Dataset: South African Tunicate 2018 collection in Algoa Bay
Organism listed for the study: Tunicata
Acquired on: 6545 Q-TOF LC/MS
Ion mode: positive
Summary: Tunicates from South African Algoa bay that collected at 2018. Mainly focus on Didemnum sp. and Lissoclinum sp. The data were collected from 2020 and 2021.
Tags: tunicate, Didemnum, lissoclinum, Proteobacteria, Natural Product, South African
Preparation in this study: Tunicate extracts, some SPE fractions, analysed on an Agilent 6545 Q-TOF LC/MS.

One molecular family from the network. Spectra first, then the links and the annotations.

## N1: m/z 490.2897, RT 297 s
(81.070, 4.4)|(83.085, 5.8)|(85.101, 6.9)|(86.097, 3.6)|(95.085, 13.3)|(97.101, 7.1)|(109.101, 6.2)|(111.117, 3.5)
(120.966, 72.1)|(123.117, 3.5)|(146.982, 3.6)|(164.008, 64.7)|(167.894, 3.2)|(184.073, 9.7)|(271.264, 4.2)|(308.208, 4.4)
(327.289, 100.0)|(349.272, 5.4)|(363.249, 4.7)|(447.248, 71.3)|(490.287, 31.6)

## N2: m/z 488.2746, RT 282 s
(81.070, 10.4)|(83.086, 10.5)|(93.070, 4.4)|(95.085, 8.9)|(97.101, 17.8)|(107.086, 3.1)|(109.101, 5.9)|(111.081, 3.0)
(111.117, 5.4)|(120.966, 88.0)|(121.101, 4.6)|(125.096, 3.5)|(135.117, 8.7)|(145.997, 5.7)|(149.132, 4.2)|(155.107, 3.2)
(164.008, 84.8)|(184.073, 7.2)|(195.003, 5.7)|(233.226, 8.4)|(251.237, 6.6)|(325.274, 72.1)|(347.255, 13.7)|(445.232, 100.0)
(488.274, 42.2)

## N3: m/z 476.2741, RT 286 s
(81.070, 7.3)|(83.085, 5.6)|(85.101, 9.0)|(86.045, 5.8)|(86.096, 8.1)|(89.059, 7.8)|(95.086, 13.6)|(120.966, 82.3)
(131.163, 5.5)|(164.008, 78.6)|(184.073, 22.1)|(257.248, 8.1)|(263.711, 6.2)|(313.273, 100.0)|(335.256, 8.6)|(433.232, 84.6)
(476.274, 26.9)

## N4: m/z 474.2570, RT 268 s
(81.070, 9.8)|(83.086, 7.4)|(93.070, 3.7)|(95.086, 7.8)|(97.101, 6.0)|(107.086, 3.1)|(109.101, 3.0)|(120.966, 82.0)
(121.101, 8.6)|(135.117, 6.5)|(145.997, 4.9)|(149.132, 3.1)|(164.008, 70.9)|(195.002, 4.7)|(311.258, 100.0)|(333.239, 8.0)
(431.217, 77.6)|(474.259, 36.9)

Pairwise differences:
N4 to N2: +14.018, +CH2
N4 to N1: +16.033, +CH4
N3 to N1: +14.016, +CH2

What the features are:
N4: C21H42NNaO7P+; most likely C21H42NO7P as [M+Na]+. No structure assigned. Likely class: Glycerophospholipids.
N2: Main product ions: 445.232 C20H39NaO7P+, 164.008 C2H8NNaO4P+. The ion is C22H44NNaO7P+.
N1: The ion is C22H46NNaO7P+. Likely class: Glycerophospholipids.
N3: The ion is C21H44NNaO7P+. Likely class: Glycerophospholipids.
